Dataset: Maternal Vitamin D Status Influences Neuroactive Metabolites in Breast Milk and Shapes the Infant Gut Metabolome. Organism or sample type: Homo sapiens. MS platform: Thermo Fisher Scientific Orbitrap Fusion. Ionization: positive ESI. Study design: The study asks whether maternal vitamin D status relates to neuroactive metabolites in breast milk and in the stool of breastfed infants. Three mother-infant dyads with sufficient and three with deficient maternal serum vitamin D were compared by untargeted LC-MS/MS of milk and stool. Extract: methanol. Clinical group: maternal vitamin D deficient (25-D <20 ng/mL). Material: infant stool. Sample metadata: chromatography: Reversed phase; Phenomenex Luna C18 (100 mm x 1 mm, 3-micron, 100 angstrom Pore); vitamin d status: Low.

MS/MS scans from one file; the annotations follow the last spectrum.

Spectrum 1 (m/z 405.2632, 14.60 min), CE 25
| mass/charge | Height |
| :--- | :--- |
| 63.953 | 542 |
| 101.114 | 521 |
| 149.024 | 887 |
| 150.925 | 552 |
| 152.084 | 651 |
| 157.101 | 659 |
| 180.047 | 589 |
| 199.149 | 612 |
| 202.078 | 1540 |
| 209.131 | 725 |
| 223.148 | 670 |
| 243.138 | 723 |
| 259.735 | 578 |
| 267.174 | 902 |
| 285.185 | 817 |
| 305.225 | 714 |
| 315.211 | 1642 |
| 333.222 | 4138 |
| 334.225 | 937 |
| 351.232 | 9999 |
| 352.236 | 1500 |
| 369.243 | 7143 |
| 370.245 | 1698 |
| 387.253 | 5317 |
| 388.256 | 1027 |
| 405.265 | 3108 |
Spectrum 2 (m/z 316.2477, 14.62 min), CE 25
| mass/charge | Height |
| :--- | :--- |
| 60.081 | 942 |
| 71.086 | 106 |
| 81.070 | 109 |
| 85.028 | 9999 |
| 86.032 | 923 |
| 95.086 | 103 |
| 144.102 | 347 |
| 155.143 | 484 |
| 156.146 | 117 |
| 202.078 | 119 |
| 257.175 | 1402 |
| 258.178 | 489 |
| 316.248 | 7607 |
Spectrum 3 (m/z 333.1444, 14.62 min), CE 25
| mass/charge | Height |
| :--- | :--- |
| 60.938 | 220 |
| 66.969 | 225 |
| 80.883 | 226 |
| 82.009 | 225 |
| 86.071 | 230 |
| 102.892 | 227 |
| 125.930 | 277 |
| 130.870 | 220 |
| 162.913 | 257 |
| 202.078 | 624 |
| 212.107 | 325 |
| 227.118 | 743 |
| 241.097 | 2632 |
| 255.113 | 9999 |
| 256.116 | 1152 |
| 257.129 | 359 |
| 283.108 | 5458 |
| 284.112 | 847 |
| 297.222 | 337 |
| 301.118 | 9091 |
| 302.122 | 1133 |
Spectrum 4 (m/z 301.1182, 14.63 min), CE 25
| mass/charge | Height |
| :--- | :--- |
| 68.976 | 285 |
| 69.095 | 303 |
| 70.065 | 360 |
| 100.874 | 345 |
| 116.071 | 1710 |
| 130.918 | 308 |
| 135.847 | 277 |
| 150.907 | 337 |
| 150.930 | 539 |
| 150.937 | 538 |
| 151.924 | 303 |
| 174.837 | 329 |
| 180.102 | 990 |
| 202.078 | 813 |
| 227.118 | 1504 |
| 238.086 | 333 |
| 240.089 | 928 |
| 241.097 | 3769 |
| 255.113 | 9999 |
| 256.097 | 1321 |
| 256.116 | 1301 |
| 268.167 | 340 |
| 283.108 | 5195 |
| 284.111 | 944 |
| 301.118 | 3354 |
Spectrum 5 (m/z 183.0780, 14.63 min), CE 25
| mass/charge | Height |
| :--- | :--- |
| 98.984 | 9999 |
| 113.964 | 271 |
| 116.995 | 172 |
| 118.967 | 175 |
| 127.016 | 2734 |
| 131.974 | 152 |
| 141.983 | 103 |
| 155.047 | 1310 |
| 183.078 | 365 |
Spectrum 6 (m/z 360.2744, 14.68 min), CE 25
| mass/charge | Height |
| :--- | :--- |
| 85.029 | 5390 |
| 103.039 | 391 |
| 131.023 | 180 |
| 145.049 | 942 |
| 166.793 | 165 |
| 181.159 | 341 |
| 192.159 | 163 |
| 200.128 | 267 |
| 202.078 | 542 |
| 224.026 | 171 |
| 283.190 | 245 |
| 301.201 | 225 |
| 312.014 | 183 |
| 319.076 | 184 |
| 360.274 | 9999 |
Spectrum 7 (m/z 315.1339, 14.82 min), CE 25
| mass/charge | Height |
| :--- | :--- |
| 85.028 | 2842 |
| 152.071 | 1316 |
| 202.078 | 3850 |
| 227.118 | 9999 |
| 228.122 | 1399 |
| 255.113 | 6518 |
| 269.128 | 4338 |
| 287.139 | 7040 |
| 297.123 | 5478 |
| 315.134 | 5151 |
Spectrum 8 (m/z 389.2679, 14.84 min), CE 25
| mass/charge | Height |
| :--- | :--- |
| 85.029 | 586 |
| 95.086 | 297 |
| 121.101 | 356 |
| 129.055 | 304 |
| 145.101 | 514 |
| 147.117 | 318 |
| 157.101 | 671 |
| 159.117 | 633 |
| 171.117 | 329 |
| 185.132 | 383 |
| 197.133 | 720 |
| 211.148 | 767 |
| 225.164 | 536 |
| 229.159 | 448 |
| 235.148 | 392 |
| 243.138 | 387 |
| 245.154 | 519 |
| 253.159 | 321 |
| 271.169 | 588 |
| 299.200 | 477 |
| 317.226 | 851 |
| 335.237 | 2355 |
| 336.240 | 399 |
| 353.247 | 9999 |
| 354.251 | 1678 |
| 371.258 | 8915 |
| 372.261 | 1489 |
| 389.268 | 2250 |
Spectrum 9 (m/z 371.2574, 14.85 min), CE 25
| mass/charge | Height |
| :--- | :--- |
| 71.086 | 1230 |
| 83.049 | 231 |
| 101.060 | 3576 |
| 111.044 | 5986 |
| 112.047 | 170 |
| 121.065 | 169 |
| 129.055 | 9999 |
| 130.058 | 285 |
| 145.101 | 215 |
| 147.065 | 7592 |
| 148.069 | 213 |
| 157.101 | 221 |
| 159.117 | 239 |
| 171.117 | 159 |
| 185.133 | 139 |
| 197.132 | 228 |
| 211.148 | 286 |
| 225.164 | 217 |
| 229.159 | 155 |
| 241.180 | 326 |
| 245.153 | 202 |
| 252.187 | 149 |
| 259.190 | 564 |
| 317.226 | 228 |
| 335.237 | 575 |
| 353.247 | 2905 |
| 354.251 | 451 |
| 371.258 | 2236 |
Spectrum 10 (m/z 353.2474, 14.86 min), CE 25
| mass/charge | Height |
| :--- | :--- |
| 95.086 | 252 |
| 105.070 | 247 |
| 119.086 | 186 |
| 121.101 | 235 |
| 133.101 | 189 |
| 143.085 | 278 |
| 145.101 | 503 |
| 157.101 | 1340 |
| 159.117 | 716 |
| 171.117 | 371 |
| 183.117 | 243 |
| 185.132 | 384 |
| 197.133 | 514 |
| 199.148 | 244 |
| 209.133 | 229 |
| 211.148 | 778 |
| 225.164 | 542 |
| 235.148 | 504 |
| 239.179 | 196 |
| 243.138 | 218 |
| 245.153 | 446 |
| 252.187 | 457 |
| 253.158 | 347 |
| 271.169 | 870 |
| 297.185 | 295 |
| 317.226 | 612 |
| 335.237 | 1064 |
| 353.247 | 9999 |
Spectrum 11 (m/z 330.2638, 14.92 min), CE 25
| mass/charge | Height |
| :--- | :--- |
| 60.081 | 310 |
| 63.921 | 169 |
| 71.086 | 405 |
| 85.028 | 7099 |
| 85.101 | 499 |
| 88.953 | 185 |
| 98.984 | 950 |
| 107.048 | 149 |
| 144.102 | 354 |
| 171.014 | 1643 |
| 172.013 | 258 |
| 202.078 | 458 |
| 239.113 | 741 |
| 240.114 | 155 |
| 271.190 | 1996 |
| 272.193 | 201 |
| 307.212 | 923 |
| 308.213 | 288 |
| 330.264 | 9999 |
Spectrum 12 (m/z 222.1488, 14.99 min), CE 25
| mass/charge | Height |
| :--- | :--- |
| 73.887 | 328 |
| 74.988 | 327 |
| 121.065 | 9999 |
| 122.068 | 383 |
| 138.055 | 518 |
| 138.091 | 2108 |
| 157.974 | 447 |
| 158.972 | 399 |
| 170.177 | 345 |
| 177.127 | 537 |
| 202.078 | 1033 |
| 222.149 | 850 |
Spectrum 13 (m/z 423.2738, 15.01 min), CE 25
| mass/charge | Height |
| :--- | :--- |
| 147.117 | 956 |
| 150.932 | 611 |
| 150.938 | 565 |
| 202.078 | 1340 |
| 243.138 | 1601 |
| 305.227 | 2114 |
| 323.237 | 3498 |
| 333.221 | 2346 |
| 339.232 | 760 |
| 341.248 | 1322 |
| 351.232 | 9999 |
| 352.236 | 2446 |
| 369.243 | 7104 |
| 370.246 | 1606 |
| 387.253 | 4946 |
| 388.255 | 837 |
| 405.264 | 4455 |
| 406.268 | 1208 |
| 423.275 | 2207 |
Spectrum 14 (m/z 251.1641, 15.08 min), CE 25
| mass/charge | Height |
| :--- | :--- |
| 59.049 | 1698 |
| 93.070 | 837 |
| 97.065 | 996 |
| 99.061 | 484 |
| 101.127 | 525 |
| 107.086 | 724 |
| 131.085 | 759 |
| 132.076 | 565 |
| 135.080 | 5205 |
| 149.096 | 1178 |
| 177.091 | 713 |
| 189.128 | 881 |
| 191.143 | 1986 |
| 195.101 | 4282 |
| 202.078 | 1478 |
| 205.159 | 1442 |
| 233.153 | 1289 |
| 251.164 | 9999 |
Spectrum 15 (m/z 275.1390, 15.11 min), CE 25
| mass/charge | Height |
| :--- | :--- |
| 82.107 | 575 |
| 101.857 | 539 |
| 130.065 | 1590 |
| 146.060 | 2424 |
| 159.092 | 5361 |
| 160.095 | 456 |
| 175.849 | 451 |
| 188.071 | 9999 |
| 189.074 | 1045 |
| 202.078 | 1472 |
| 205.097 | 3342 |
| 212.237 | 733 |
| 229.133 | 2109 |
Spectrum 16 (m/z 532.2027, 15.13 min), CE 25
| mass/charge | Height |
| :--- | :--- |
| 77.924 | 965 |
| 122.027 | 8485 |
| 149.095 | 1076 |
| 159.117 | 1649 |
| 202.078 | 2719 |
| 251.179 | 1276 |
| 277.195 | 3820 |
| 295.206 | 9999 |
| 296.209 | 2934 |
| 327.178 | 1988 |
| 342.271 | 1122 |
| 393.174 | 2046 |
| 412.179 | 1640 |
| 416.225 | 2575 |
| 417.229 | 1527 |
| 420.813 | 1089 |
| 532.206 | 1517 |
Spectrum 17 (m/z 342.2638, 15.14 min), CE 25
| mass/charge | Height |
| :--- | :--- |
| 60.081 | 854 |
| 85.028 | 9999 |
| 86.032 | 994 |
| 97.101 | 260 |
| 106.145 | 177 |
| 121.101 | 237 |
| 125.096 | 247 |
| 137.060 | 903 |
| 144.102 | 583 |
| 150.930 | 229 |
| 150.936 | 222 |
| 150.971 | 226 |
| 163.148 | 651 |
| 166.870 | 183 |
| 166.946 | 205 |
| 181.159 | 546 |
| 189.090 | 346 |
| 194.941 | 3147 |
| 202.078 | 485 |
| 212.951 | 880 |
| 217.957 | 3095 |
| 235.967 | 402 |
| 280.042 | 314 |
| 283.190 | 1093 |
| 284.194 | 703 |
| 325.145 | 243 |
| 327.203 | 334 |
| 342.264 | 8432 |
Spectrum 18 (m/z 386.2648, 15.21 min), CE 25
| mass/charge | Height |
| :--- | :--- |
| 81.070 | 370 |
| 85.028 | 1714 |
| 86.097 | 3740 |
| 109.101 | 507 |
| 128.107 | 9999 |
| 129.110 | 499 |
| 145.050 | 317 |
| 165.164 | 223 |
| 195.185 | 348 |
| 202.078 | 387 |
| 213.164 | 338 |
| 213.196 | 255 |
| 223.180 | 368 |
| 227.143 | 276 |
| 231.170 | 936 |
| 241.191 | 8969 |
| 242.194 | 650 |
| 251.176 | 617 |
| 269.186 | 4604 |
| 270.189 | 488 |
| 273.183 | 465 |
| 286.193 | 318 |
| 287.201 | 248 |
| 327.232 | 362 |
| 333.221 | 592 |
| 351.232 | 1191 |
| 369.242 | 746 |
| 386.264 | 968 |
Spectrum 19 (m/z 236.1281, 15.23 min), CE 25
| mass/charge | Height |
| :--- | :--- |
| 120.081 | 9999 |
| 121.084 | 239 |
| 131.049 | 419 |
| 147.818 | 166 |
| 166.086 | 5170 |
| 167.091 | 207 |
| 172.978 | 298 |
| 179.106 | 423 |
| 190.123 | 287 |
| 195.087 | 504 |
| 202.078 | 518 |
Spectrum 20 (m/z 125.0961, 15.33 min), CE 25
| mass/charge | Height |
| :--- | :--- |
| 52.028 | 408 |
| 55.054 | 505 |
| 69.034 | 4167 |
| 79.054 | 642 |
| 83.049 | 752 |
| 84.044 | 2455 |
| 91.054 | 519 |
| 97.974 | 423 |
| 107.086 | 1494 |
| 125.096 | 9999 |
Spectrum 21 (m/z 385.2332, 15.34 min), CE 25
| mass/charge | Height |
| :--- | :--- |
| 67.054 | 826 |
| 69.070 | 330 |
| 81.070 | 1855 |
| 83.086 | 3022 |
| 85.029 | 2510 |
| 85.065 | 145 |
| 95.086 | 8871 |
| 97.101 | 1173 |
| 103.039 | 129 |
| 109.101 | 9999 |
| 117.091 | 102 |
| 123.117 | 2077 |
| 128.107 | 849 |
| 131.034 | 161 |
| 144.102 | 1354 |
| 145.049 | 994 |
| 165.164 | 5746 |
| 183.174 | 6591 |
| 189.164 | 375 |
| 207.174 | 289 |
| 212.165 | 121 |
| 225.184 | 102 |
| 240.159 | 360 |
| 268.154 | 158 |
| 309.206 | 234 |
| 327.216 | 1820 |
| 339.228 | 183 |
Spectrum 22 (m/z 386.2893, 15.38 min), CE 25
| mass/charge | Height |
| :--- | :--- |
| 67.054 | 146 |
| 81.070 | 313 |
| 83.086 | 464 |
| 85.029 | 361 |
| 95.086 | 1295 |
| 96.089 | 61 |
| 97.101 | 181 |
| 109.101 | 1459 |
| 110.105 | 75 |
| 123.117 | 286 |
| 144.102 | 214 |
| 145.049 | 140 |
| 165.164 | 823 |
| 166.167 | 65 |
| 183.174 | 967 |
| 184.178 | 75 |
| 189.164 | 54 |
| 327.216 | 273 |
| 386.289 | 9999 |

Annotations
1 (405.2632): Ion C24H37O5+, likely [M+H]+ of C24H36O5; structure open. Likely class: Steroids and steroid derivatives.
Peak assignments: 149.024 C8H5O3+ | 157.101 C12H13+ | 199.149 C15H19+ | 209.131 C16H17+ | 243.138 C16H19O2+ | 285.185 C19H25O2+ | 305.225 C23H29+ | 315.211 C24H27+ (H10O5 lost) | 333.222 C24H29O+ (H8O4 lost) | 351.232 C24H31O2+ (3 H2O lost) | 369.243 C24H33O3+ (2 H2O lost) | 387.253 C24H35O4+ (H2O lost) | 405.265 precursor
Ranked candidates for C24H36O5 [M+H]+: 3alpha,12alpha-Dihydroxy-6-oxo-5beta-chol-7-en-24-oic Acid, CC(CCC(=O)O)C1CCC2C3=CC(=O)C4CC(O)CCC4(C)C3CC(O)C21C 24% | 2beta,3beta-Dihydroxy-6-oxo-5alpha-chol-7-en-24-oic acid, CC(CCC(=O)O)C1CCC2C3=CC(=O)C4CC(O)C(O)CC4(C)C3CCC21C 13% | 6,7-diketolithocholic acid, CC(CCC(=O)O)C1CCC2C3C(=O)C(=O)C4CC(O)CCC4(C)C3CCC12C 11% | CC(CCC(=O)O)C1CCC2C3C(=CC(=O)C12C)C1(C)CCC(O)CC1CC3O 8% | 3alpha,11-Dihydroxy-12-oxo-5beta-chol-9(11)-en-24-oic Acid, CC(CCC(=O)O)C1CCC2C3CCC4CC(O)CCC4(C)C3=C(O)C(=O)C12C 6% | not listed 38%
2 (316.2477): Lipid CAR 10:0 (C17H33NO4, [M+H]+), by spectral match. Belongs to acylcarnitine.
Peak assignments: 60.081 C3H10N+ | 71.086 C5H11+ | 81.070 C6H9+ | 85.028 C4H5O2+ | 95.086 C7H11+ | 144.102 C7H14NO2+ | 155.143 C10H19O+ | 257.175 C14H25O4+ (C3H9N lost) | 316.248 precursor
3 (333.1444): Ion C17H21N2O5+, likely [M+H]+ of C17H20N2O5; structure open.
Peak assignments: 227.118 C14H15N2O+ | 241.097 C14H13N2O2+ (C3H8O3 lost) | 255.113 C15H15N2O2+ (C2H6O3 lost) | 283.108 C16H15N2O3+ (CH6O2 lost) | 301.118 C16H17N2O4+ (CH4O lost)
4 (301.1182): The ion is C16H17N2O4+.
Peak assignments: 116.071 C5H10NO2+ | 180.102 C10H14NO2+ | 227.118 C14H15N2O+ (C2H2O3 lost) | 241.097 C14H13N2O2+ (C2H4O2 lost) | 255.113 C15H15N2O2+ (CH2O2 lost) | 256.097 C15H14NO3+ (CH3NO lost) | 283.108 C16H15N2O3+ (H2O lost) | 301.118 precursor
5 (183.0780): Triethyl phosphate, CCOP(=O)(OCC)OCC; C6H15O4P, [M+H]+. No standard was run. Likely class: Organic phosphoric acids and derivatives.
Peak assignments: 98.984 H4O4P+ (C6H12 lost) | 127.016 C2H8O4P+ (C4H8 lost) | 155.047 C4H12O4P+ (C2H4 lost) | 183.078 precursor
Ranked candidates for C6H15O4P [M+H]+: Triethyl phosphate, CCOP(=O)(OCC)OCC 98% | not listed 2%
6 (360.2744): The ion is C19H38NO5+. Likely class: Fatty Acyls.
Peak assignments: 85.029 C4H5O2+ | 103.039 C4H7O3+ | 145.049 C6H9O4+ | 181.159 C12H21O+ | 200.128 C10H18NO3+ | 283.190 C16H27O4+ (C3H11NO lost) | 301.201 C16H29O5+ (C3H9N lost) | 360.274 precursor
7 (315.1339): Ion C17H19N2O4+, likely [M+H]+ of C17H18N2O4; structure open.
Peak assignments: 85.028 C4H5O2+ | 152.071 C8H10NO2+ | 227.118 C14H15N2O+ (C3H4O3 lost) | 255.113 C15H15N2O2+ (C2H4O2 lost) | 269.128 C16H17N2O2+ (CH2O2 lost) | 287.139 C16H19N2O3+ (CO lost) | 297.123 C17H17N2O3+ (H2O lost) | 315.134 precursor
8 (389.2679): The ion is C24H37O4+. Likely class: Steroids and steroid derivatives.
Peak assignments: 85.029 C4H5O2+ | 145.101 C11H13+ | 157.101 C12H13+ | 159.117 C12H15+ | 197.133 C15H17+ | 211.148 C16H19+ | 225.164 C17H21+ | 229.159 C16H21O+ | 245.154 C16H21O2+ | 271.169 C18H23O2+ | 299.200 C20H27O2+ (C4H10O2 lost) | 317.226 C24H29+ (H8O4 lost) | 335.237 C24H31O+ (3 H2O lost) | 353.247 C24H33O2+ (2 H2O lost) | 371.258 C24H35O3+ (H2O lost) | 389.268 precursor
9 (371.2574): The ion is C24H35O3+. Likely class: Steroids and steroid derivatives.
Peak assignments: 71.086 C5H11+ | 101.060 C5H9O2+ | 111.044 C6H7O2+ | 129.055 C6H9O3+ | 335.237 C24H31O+ (2 H2O lost) | 353.247 C24H33O2+ (H2O lost) | 371.258 precursor
10 (353.2474): The ion is C24H33O2+. Possibly formed in the source.
Peak assignments: 95.086 C7H11+ | 105.070 C8H9+ | 119.086 C9H11+ | 121.101 C9H13+ | 133.101 C10H13+ | 143.085 C11H11+ | 145.101 C11H13+ | 157.101 C12H13+ | 159.117 C12H15+ | 171.117 C13H15+ | 183.117 C14H15+ | 185.132 C14H17+ | 197.133 C15H17+ | 199.148 C15H19+ | 209.133 C16H17+ | 211.148 C16H19+ | 225.164 C17H21+ | 235.148 C18H19+ | 239.179 C18H23+ | 243.138 C16H19O2+ | 245.153 C16H21O2+ | 252.187 C19H24+• | 253.158 C18H21O+ | 271.169 C18H23O2+ (C6H10 lost) | 297.185 C20H25O2+ (C4H8 lost) | 317.226 C24H29+ (2 H2O lost) | 335.237 C24H31O+ (H2O lost) | 353.247 precursor
11 (330.2638): [M+H]+ of CAR 11:0, C18H35NO4 (rule-based lipid annotation).
Peak assignments: 60.081 C3H10N+ | 71.086 C5H11+ | 85.028 C4H5O2+ | 85.101 C6H13+ | 144.102 C7H14NO2+ | 271.190 C15H27O4+ (C3H9N lost) | 330.264 precursor
12 (222.1488): The ion is C13H20NO2+.
Peak assignments: 121.065 C8H9O+ | 138.055 C7H8NO2+ (C6H12 lost) | 138.091 C8H12NO+ (C5H8O lost) | 177.127 C12H17O+ (CH3NO lost) | 222.149 precursor
13 (423.2738): The ion is C24H39O6+. Likely class: Steroids and steroid derivatives.
Peak assignments: 147.117 C11H15+ | 305.227 C23H29+ | 323.237 C23H31O+ | 333.221 C24H29O+ (H10O5 lost) | 339.232 C23H31O2+ (CH8O4 lost) | 341.248 C23H33O2+ (CH6O4 lost) | 351.232 C24H31O2+ (H8O4 lost) | 369.243 C24H33O3+ (3 H2O lost) | 387.253 C24H35O4+ (2 H2O lost) | 405.264 C24H37O5+ (H2O lost) | 423.275 precursor
14 (251.1641): Ion C15H23O3+, likely [M+H]+ of C15H22O3; structure open.
Peak assignments: 59.049 C3H7O+ | 93.070 C7H9+ | 97.065 C6H9O+ | 107.086 C8H11+ | 131.085 C10H11+ | 135.080 C9H11O+ | 149.096 C10H13O+ | 177.091 C11H13O2+ (C4H10O lost) | 189.128 C13H17O+ (C2H6O2 lost) | 191.143 C13H19O+ (C2H4O2 lost) | 195.101 C11H15O3+ (C4H8 lost) | 205.159 C14H21O+ (CH2O2 lost) | 233.153 C15H21O2+ (H2O lost) | 251.164 precursor
15 (275.1390): Ion C15H19N2O3+, likely [M+H]+ of C15H18N2O3; structure open. Likely class: Carboxylic acids and derivatives.
Peak assignments: 130.065 C9H8N+ | 146.060 C9H8NO+ | 159.092 C10H11N2+ | 188.071 C11H10NO2+ (C4H9NO lost) | 205.097 C11H13N2O2+ (C4H6O lost) | 229.133 C14H17N2O+ (CH2O2 lost)
Ranked candidates for C15H18N2O3 [M+H]+: 3-(1H-indol-3-yl)-2-(2-methylpropanamido)propanoic acid, CC(C)C(=O)NC(Cc1c[nH]c2ccccc12)C(=O)O 7% | C4:0 N-Acyl Tryptophan, CCCC(=O)NC(Cc1c[nH]c2ccccc12)C(=O)O (in silico) 5% | not listed 88%
16 (532.2027): No confident match or formula.
17 (342.2638): [M+H]+ of CAR 12:1, C19H35NO4 (rule-based lipid annotation).
Peak assignments: 60.081 C3H10N+ | 85.028 C4H5O2+ | 137.060 C8H9O2+ | 144.102 C7H14NO2+ | 163.148 C12H19+ | 181.159 C12H21O+ | 283.190 C16H27O4+ (C3H9N lost) | 342.264 precursor
18 (386.2648): Ion C19H36N3O5+, likely [M+H]+ of C19H35N3O5; structure open.
Peak assignments: 85.028 C4H5O2+ | 86.097 C5H12N+ | 109.101 C8H13+ | 128.107 C7H14NO+ | 231.170 C11H23N2O3+ | 241.191 C13H25N2O2+ | 251.176 C14H23N2O2+ | 269.186 C14H25N2O3+ | 386.264 precursor
19 (236.1281): Neutral formula C13H17NO3 ([M+H]+); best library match Phe-C4:0, SMILES CCCC(=O)NC(Cc1ccccc1)C(=O)O.
Peak assignments: 120.081 C8H10N+ phenylalanine immonium | 131.049 C9H7O+ | 166.086 C9H12NO2+ (C4H6O lost) | 190.123 C12H16NO+ (CH2O2 lost)
20 (125.0961): Ion C8H13O+, likely [M+H]+ of C8H12O; structure open. Likely class: Organooxygen compounds.
Peak assignments: 55.054 C4H7+ (C4H6O lost) | 69.034 C4H5O+ (C4H8 lost) | 79.054 C6H7+ (C2H6O lost) | 83.049 C5H7O+ (C3H6 lost) | 91.054 C7H7+ (CH6O lost) | 107.086 C8H11+ (H2O lost) | 125.096 precursor
Ranked candidates for C8H12O [M+H]+: 3,5-Dimethyl-2-cyclohexen-1-one, CC1=CC(=O)CC(C)C1 25% | 3,4,4-Trimethyl-2-cyclopenten-1-one, CC1=CC(=O)CC1(C)C 7% | 3,5,5-trimethyl-2-cyclopenten-1-one, CC1=CC(=O)C(C)(C)C1 6% | 2-methylhepta-2,5-dien-4-one, CC=CC(=O)C=C(C)C 5% | 3,6-dimethylcyclohex-2-en-1-one, CC1=CC(=O)C(C)CC1 5% | not listed 52%
21 (385.2332): Tentative composition C19H33N2O6+.
Peak assignments: 67.054 C5H7+ | 81.070 C6H9+ | 83.086 C6H11+ | 85.029 C4H5O2+ | 95.086 C7H11+ | 97.101 C7H13+ | 109.101 C8H13+ | 123.117 C9H15+ | 128.107 C7H14NO+ | 144.102 C7H14NO2+ | 145.049 C6H9O4+ | 165.164 C12H21+ | 183.174 C12H23O+ | 327.216 C18H31O5+ (CH2N2O lost)
22 (386.2893): The ion is C21H40NO5+.
Peak assignments: 67.054 C5H7+ | 81.070 C6H9+ | 83.086 C6H11+ | 85.029 C4H5O2+ | 95.086 C7H11+ | 97.101 C7H13+ | 109.101 C8H13+ | 123.117 C9H15+ | 144.102 C7H14NO2+ | 145.049 C6H9O4+ | 165.164 C12H21+ | 183.174 C12H23O+ | 327.216 C18H31O5+ (C3H9N lost) | 386.289 precursor
